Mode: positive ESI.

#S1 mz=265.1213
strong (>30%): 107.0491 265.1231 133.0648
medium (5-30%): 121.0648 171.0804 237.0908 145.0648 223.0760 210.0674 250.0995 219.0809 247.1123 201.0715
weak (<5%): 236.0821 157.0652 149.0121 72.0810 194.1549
Ion formula C18H17O2+; adduct and structure open. Retention 224 s.
Candidates, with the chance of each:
- 5,6,11,12-tetrahydrochrysene-2,8-diol, Oc1ccc2c(c1)CCC1=C2CCc2cc(O)ccc21 as [M+H]+, p=0.06
- 3'-methyl-2,2'-spirobi[1,3-dihydroindene]-1',5,5'-triol, CC1c2cc(O)ccc2C(O)C12Cc1ccc(O)cc1C2 as [M+H-H2O]+, p=0.04
- other, p=0.90
Fragment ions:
- m/z 107.0491 C7H7O+
- m/z 121.0648 C8H9O+
- m/z 133.0648 C9H9O+
- m/z 145.0648 C10H9O+
- m/z 157.0652 C11H9O+
- m/z 171.0804 C12H11O+ loss of C6H6O
- m/z 219.0809 C16H11O+ loss of C2H6O
- m/z 223.0760 C15H11O2+ loss of C3H6
- m/z 237.0908 C16H13O2+ loss of C2H4
- m/z 247.1123 C18H15O+ loss of H2O
- m/z 265.1231 C18H17O2+ (precursor)

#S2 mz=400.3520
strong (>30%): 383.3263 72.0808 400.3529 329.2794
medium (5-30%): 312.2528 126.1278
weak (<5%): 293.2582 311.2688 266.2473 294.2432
C22H46N3O3+; most likely C22H45N3O3 as [M+H]+. No structure assigned. Retention 225 s.
Candidates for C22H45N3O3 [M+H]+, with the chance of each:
- NCCCCNCCCCNC(=O)CCCCCCCCCCCCC(=O)O (in silico), p=0.12
- NCCCCNCCCNC(=O)CCCCCCCCCCCCCC(=O)O (in silico), p=0.03
- other, p=0.85
Fragment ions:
- m/z 72.0808 C4H10N+
- m/z 126.1278 C8H16N+
- m/z 312.2528 C18H34NO3+ loss of C4H12N2
- m/z 329.2794 C18H37N2O3+ loss of C4H9N
- m/z 383.3263 C22H43N2O3+ loss of NH3
- m/z 400.3529 C22H46N3O3+ (precursor)

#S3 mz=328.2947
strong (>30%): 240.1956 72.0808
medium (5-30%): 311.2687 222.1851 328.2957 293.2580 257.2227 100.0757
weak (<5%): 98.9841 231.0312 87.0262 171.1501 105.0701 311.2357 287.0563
Tentative composition C18H38N3O2+. Retention 225 s.
Fragment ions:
- m/z 72.0808 C4H10N+
- m/z 100.0757 C5H10NO+
- m/z 240.1956 C14H26NO2+ loss of C4H12N2
- m/z 257.2227 C14H29N2O2+ loss of C4H9N
- m/z 293.2580 C18H33N2O+ loss of H2O + NH3
- m/z 311.2687 C18H35N2O2+ loss of NH3
- m/z 328.2957 C18H38N3O2+ (precursor)

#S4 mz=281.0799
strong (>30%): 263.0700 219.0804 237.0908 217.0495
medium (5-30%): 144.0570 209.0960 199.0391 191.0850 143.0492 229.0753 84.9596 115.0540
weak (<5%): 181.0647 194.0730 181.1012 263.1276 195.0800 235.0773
C17H13O4+; most likely C17H12O4 as [M+H]+. No structure assigned. Retention 226 s.
Fragment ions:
- m/z 115.0540 C9H7+
- m/z 143.0492 C10H7O+
- m/z 144.0570 C10H8O+•
- m/z 181.0647 C13H9O+
- m/z 191.0850 C15H11+ loss of C2H2O4
- m/z 199.0391 C12H7O3+ loss of C5H6O
- m/z 209.0960 C15H13O+ loss of C2O3
- m/z 217.0495 C12H9O4+ loss of C5H4
- m/z 219.0804 C16H11O+ loss of CH2O3
- m/z 237.0908 C16H13O2+ loss of CO2
- m/z 263.0700 C17H11O3+ loss of H2O

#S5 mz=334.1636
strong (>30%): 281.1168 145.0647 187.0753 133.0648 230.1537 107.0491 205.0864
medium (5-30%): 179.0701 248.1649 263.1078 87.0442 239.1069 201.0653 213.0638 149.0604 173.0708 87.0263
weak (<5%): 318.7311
Ion formula C18H24NO5+; adduct and structure open. Retention 228 s.
Fragment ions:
- m/z 87.0442 C4H7O2+
- m/z 107.0491 C7H7O+
- m/z 133.0648 C9H9O+
- m/z 145.0647 C10H9O+
- m/z 149.0604 C9H9O2+
- m/z 179.0701 C10H11O3+
- m/z 187.0753 C12H11O2+
- m/z 205.0864 C12H13O3+
- m/z 230.1537 C15H20NO+
- m/z 239.1069 C16H15O2+ loss of C2H9NO3
- m/z 248.1649 C15H22NO2+ loss of C3H2O3
- m/z 281.1168 C18H17O3+ loss of 2 H2O + NH3

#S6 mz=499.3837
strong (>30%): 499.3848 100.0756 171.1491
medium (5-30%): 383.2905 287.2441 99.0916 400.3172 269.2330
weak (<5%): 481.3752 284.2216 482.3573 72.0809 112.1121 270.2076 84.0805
Tentative composition C26H51N4O5+. Retention 230 s.
Fragment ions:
- m/z 99.0916 C5H11N2+
- m/z 100.0756 C5H10NO+
- m/z 171.1491 C9H19N2O+
- m/z 269.2330 C14H29N4O+
- m/z 284.2216 C16H30NO3+
- m/z 287.2441 C14H31N4O2+
- m/z 383.2905 C21H39N2O4+
- m/z 400.3172 C21H42N3O4+ loss of C5H9NO
- m/z 481.3752 C26H49N4O4+ loss of H2O
- m/z 482.3573 C26H48N3O5+ loss of NH3
- m/z 499.3848 C26H51N4O5+ (precursor)

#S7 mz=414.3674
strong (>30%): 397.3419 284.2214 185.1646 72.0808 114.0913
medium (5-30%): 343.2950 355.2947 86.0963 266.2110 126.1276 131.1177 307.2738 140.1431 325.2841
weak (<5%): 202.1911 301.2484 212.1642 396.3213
C23H48N3O3+; most likely C23H47N3O3 as [M+H]+. No structure assigned. Retention 232 s.
Fragment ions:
- m/z 72.0808 C4H10N+
- m/z 86.0963 C5H12N+
- m/z 114.0913 C6H12NO+
- m/z 126.1276 C8H16N+
- m/z 131.1177 C6H15N2O+
- m/z 140.1431 C9H18N+
- m/z 185.1646 C10H21N2O+
- m/z 202.1911 C10H24N3O+
- m/z 284.2214 C16H30NO3+
- m/z 325.2841 C19H37N2O2+ loss of C4H11NO
- m/z 343.2950 C19H39N2O3+ loss of C4H9N
- m/z 355.2947 C20H39N2O3+ loss of C3H9N
- m/z 397.3419 C23H45N2O3+ loss of NH3

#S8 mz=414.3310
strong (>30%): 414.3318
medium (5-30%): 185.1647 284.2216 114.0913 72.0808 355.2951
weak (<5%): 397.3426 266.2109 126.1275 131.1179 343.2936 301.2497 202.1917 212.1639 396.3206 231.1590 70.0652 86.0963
C22H44N3O4+; most likely C22H43N3O4 as [M+H]+. No structure assigned. Retention 232 s.
Candidates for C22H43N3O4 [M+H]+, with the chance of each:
- CC(=O)NCCCCNCCCCNC(=O)CCCCCCCCCCC(=O)O (in silico), p=0.15
- other, p=0.85
Fragment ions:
- m/z 70.0652 C4H8N+
- m/z 72.0808 C4H10N+
- m/z 86.0963 C5H12N+
- m/z 114.0913 C6H12NO+
- m/z 126.1275 C8H16N+
- m/z 131.1179 C6H15N2O+
- m/z 185.1647 C10H21N2O+
- m/z 202.1917 C10H24N3O+
- m/z 212.1639 C12H22NO2+
- m/z 231.1590 C12H23O4+
- m/z 266.2109 C16H28NO2+
- m/z 284.2216 C16H30NO3+
- m/z 355.2951 C20H39N2O3+ loss of C2H5NO
- m/z 414.3318 C22H44N3O4+ (precursor)

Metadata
Species: Loxodonta africana
MS platform: Q Exactive
This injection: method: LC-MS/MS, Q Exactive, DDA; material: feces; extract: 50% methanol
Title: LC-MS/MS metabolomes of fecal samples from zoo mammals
